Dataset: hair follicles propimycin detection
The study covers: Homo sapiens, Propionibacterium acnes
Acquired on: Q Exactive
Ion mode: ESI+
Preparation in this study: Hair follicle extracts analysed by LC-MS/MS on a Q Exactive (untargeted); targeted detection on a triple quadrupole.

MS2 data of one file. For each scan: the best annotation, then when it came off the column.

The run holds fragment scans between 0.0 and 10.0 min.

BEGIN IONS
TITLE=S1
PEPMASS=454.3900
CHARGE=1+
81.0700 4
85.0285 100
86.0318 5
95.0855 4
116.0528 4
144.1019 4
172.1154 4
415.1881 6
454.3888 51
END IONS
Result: [M+H]+ of CAR 20:1, C27H51NO4 (rule-based lipid annotation). Retention 7.85 min.

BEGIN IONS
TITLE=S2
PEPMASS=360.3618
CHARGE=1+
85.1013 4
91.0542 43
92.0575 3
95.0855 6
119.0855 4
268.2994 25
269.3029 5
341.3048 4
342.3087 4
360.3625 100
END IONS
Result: Fragments: 268.2994 C18H38N+, 91.0542 C7H7+. Cetalkonium, CCCCCCCCCCCCCCCC[N+](C)(C)Cc1ccccc1 or a close isomer (C25H46N, [M]+). Estimated probability 0.91. Retention 8.06 min.
Candidates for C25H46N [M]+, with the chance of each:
- Cetalkonium, CCCCCCCCCCCCCCCC[N+](C)(C)Cc1ccccc1 0.91
- something else 0.09

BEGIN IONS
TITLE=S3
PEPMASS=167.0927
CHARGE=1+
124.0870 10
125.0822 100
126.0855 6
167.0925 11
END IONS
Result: Main product ions: 125.0822 C5H9N4+, 124.0870 C6H10N3+. Ion C7H11N4O+, likely [M+H]+ of C7H10N4O; structure open. Likely class: Organonitrogen compounds. Estimated probability 0.95. Retention 8.44 min.
Candidates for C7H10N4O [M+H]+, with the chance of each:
- CC(=O)Nc1nc(C)nc(C)n1 (in silico) 0.06
- CC(=O)Nc1nnc(C)c(C)n1 (in silico) 0.05
- N-[6-(methylamino)pyrimidin-4-yl]acetamide, CNc1cc(NC(C)=O)ncn1 0.04
- something else 0.85

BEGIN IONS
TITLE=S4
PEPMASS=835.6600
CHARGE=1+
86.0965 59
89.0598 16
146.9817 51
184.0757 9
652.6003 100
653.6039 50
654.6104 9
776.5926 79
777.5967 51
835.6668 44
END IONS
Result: Assigned ions: 776.5926 C44H84NNaO6P+, 184.0757 C12H10NO+, 146.9817 C2H5NaO4P+, 86.0965 C5H12N+. Ion C47H93N2NaO6P+, likely [M+Na]+ of C47H93N2O6P; structure open. Likely class: Sphingolipids. Estimated probability 0.95. Retention 7.96 min.

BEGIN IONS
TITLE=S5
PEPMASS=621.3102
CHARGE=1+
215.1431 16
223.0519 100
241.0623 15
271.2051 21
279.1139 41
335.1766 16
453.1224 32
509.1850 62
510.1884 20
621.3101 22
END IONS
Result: Fragments: 509.1850 C25H35O7P2+, 453.1224 C21H27O7P2+, 271.2051 C19H27O+, 241.0623 C11H14O4P+, 223.0519 C11H12O3P+, 215.1431 C15H19O+. Ion C33H51O7P2+, likely [M+H]+ of C33H50O7P2; structure open. Likely class: Benzene and substituted derivatives. Estimated probability 0.93. Retention 8.46 min.
Candidates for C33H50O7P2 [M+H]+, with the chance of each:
- CC(C)(C)c1ccc(OP2OCC3(CO2)COP(=O)(Oc2ccc(C(C)(C)C)cc2C(C)(C)C)OC3)c(C(C)(C)C)c1 0.30
- CC(C)(C)c1ccc(OP2(=O)OCC3(CO2)COP(=O)(c2ccc(C(C)(C)C)cc2C(C)(C)C)OC3)c(C(C)(C)C)c1 (in silico) 0.04
- something else 0.66

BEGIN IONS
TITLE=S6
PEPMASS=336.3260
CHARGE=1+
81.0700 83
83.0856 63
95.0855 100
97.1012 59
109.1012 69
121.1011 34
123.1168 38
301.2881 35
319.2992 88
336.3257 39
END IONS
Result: Fragment formulas: 319.2992 C22H39O+, 109.1012 C8H13+, 95.0855 C7H11+, 81.0700 C6H9+. Ion C22H42NO+, likely [M+H]+ of C22H41NO; structure open. Estimated probability 0.95. Retention 8.06 min.

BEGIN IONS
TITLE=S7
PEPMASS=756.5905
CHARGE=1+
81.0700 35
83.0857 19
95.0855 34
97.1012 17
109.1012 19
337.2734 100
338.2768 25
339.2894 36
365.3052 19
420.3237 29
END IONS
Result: Peaks explained: 339.2894 C21H39O3+, 337.2734 C21H37O3+. The ion is C43H83NO7P+. Likely class: Glycerophospholipids. Estimated probability 0.98. Retention 7.85 min.

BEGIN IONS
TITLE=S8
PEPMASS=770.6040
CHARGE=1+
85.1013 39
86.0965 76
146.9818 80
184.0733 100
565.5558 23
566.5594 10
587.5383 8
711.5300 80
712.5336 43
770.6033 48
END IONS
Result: Ion formula probably C42H86NNaO7P+. This ion alone may not settle the call. Estimated probability 0.53. Retention 8.30 min.

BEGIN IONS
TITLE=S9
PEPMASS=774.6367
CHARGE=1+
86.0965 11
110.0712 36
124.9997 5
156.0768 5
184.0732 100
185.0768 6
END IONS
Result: Assigned ions: 184.0732 C5H15NO4P+, 124.9997 C2H6O4P+, 86.0965 C5H12N+. Lipid: PC O-36:1 (C44H88NO7P, [M+H]+). Retention 8.35 min.

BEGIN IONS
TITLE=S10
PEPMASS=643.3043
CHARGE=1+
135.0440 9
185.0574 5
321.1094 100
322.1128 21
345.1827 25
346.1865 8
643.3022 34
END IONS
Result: Best structure, with high confidence: Avobenzone, COc1ccc(C(=O)CC(=O)c2ccc(C(C)(C)C)cc2)cc1 (C20H22O3, [2M+Na]+). This ion alone may not settle the call. Estimated probability 0.90. Retention 8.05 min.

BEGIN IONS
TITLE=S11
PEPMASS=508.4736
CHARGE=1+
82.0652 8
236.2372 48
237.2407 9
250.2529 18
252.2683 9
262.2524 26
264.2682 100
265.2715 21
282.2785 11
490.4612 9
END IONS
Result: Fragments: 264.2682 C18H34N+, 262.2524 C18H32N+, 250.2529 C17H32N+, 236.2372 C16H30N+. Lipid: Cer 32:2;O2 (C32H61NO3, [M+H]+). Only the total of carbons and double bonds is known. Retention 8.93 min.

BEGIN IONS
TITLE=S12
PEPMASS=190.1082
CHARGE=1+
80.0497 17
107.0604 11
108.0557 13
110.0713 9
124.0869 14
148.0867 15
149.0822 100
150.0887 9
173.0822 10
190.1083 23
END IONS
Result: Fragments: 149.0822 C7H9N4+, 148.0867 C8H10N3+, 124.0869 C6H10N3+, 108.0557 C5H6N3+, 107.0604 C6H7N2+, 80.0497 C5H6N+. The ion is C9H12N5+. Estimated probability 0.97. Retention 8.69 min.

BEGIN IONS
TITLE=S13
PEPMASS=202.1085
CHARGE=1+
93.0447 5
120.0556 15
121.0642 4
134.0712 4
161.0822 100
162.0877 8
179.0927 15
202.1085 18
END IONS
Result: Peaks explained: 161.0822 C8H9N4+, 134.0712 C7H8N3+, 120.0556 C6H6N3+, 93.0447 C5H5N2+. The ion is C10H12N5+. Estimated probability 0.99. Retention 8.64 min.

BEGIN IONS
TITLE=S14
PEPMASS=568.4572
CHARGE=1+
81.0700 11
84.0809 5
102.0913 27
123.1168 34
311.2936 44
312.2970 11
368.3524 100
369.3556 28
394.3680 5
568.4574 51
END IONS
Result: Ion C33H62NO6+, likely [M+H]+ of C33H61NO6; structure open. Estimated probability 0.96. Retention 8.19 min.
Candidates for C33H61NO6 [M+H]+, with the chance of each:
- CCCCCCCCCCCCCCCCCC(=O)OCCN1C(C)(C)CC(OC(=O)CCC(=O)O)CC1(C)C (in silico) 0.22
- something else 0.78

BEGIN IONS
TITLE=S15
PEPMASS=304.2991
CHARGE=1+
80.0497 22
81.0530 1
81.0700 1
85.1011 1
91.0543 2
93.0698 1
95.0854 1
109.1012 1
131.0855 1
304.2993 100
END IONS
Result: Assigned ions: 91.0543 C7H7+, 81.0700 C6H9+, 80.0497 C5H6N+. Cetylpyridinium, CCCCCCCCCCCCCCCC[n+]1ccccc1 or a close isomer (C21H38N, [M]+). Estimated probability 0.94. Retention 7.88 min.
Candidates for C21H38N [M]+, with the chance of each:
- Cetylpyridinium, CCCCCCCCCCCCCCCC[n+]1ccccc1 0.94
- something else 0.06

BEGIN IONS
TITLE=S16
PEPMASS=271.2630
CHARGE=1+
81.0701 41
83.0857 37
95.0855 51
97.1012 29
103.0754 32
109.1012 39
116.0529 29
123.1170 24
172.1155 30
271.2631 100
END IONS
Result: Fragments: 109.1012 C8H13+, 95.0855 C7H11+, 83.0857 C6H11+, 81.0701 C6H9+. Ion C17H35O2+, likely [M+H]+ of C17H34O2; structure open. Estimated probability 0.94. Retention 8.55 min.

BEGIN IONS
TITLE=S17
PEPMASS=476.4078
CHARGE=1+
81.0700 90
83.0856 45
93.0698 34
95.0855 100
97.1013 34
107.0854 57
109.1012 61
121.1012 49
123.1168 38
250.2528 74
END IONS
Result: The ion is C30H54NO3+. Estimated probability 0.99. Retention 8.72 min.

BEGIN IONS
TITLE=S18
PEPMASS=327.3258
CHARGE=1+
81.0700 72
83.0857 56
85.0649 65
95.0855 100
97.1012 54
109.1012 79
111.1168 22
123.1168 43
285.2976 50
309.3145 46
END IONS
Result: Assigned ions: 109.1012 C8H13+, 97.1012 C7H13+, 95.0855 C7H11+, 85.0649 C5H9O+, 83.0857 C6H11+, 81.0700 C6H9+. Ion C21H43O2+, likely [M+H]+ of C21H42O2; structure open. Estimated probability 0.96. Retention 7.84 min.

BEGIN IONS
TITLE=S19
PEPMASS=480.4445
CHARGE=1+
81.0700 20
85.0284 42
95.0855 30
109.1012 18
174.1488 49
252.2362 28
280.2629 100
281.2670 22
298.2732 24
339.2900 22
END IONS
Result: Assigned ions: 280.2629 C18H34NO+, 174.1488 C9H20NO2+. The ion is C30H58NO3+. Estimated probability 0.97. Retention 7.98 min.

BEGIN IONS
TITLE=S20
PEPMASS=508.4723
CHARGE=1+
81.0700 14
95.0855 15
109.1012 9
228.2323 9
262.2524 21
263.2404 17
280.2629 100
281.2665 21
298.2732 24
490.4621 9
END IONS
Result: Main product ions: 298.2732 C18H36NO2+, 280.2629 C18H34NO+. Ion C32H62NO3+, likely [M+H-H2O]+ of C32H63NO4; structure open. Estimated probability 0.92. Retention 8.50 min.

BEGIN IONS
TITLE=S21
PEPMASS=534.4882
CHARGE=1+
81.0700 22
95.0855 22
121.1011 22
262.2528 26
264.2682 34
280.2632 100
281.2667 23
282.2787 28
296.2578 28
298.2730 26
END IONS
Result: Peaks explained: 298.2730 C18H36NO2+, 296.2578 C18H34NO2+, 282.2787 C18H36NO+, 280.2632 C18H34NO+, 264.2682 C18H34N+, 262.2528 C18H32N+. Lipid: Cer 34:3;O2 (C34H63NO3, [M+H]+). Retention 8.65 min.

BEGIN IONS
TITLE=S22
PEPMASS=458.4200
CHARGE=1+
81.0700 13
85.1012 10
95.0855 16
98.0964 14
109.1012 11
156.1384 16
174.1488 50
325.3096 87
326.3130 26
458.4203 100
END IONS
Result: Fragment formulas: 325.3096 C21H41O2+, 174.1488 C9H20NO2+, 156.1384 C9H18NO+, 95.0855 C7H11+. Ion C27H56NO4+, likely [M+H]+ of C27H55NO4; structure open. Estimated probability 0.96. Retention 8.03 min.

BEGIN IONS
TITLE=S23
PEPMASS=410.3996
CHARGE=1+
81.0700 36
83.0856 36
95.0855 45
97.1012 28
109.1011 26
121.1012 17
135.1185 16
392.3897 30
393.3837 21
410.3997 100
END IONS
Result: Fragment formulas: 392.3897 C26H50NO+, 95.0855 C7H11+, 83.0856 C6H11+, 81.0700 C6H9+. Ion formula probably C26H52NO2+. Estimated probability 0.70. Retention 8.73 min.

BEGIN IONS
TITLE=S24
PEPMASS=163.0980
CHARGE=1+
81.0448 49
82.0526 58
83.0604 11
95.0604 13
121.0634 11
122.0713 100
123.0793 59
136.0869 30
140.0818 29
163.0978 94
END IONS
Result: Fragment formulas: 136.0869 C7H10N3+, 122.0713 C6H8N3+, 81.0448 C4H5N2+. The ion is C8H11N4+. Estimated probability 1.00. Retention 8.45 min.

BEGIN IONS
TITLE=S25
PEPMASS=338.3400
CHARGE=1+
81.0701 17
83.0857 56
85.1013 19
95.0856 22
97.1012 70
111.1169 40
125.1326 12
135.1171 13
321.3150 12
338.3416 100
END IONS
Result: Peaks explained: 111.1169 C8H15+, 97.1012 C7H13+, 95.0856 C7H11+, 85.1013 C6H13+, 83.0857 C6H11+, 81.0701 C6H9+. The ion is C22H44NO+. Likely class: Fatty Acyls. Estimated probability 1.00. Retention 8.78 min.

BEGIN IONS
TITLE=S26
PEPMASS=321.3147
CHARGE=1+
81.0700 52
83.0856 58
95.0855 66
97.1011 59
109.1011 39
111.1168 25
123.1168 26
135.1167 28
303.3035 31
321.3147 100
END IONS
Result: Main product ions: 97.1011 C7H13+, 95.0855 C7H11+. The ion is C22H41O+. Estimated probability 1.00. Retention 8.50 min.

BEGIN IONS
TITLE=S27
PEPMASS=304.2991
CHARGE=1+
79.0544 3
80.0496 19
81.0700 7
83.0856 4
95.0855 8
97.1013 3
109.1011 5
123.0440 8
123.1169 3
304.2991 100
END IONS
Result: Fragments: 95.0855 C7H11+, 81.0700 C6H9+, 80.0496 C5H6N+. The ion is C21H38N+. Estimated probability 1.00. Retention 8.72 min.

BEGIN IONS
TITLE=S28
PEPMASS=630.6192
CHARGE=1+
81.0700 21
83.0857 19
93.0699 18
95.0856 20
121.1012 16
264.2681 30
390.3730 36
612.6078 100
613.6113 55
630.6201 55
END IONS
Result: Peaks explained: 612.6078 C42H78NO+, 390.3730 C26H48NO+, 264.2681 C18H34N+, 81.0700 C6H9+. Lipid: Cer 18:1;O2/24:1 (C42H81NO3, [M+H-H2O]+). Retention 8.53 min.

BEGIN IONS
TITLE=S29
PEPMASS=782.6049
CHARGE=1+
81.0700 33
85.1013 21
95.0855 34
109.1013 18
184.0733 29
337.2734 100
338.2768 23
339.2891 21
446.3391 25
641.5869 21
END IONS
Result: The ion is C45H85NO7P+. Estimated probability 0.97. Retention 7.86 min.

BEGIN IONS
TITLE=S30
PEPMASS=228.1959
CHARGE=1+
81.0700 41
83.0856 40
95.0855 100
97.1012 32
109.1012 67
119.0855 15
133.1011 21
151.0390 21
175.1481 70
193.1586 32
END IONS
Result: Assigned ions: 175.1481 C13H19+, 109.1012 C8H13+, 97.1012 C7H13+, 95.0855 C7H11+, 83.0856 C6H11+, 81.0700 C6H9+. The ion is C13H26NO2+. Likely class: Fatty Acyls. Estimated probability 1.00. Retention 7.86 min.

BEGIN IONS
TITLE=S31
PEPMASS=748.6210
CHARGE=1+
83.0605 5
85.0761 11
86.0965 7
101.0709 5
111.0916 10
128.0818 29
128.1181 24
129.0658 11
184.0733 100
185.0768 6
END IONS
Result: Lipid: PC O-34:0 (C42H86NO7P, [M+H]+). Retention 8.37 min.

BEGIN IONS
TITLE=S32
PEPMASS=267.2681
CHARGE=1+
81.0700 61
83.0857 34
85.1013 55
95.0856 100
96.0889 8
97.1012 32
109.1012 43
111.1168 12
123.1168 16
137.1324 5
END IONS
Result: The ion is C18H35O+. Likely class: Fatty Acyls. Estimated probability 1.00. Retention 7.92 min.

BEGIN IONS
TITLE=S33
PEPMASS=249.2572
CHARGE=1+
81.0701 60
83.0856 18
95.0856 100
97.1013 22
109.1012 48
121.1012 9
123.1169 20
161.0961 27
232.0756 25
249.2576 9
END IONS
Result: The ion is C18H33+. This ion alone may not settle the call. Estimated probability 0.96. Retention 7.94 min.

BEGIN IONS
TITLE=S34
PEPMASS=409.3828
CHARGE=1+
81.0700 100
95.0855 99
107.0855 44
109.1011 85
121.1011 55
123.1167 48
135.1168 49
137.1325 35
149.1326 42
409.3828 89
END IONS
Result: Fragment formulas: 109.1011 C8H13+, 107.0855 C8H11+, 95.0855 C7H11+, 81.0700 C6H9+. The ion is C30H49+. Estimated probability 1.00. Retention 8.91 min.

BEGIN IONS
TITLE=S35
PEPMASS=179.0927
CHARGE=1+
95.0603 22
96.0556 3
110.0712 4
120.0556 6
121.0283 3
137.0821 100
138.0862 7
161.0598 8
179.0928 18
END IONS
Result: Peaks explained: 137.0821 C6H9N4+, 95.0603 C5H7N2+. The ion is C8H11N4O+. Estimated probability 0.96. Retention 7.95 min.

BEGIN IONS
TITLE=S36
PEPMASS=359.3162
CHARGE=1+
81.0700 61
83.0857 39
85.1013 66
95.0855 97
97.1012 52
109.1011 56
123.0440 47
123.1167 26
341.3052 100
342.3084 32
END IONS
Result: Losses: H2O (water) to 341.3052. Tentative: MG 18:0 (C21H42O4, [M+H]+). The spectrum gives chain length, not branching or attachment site. Retention 8.79 min.
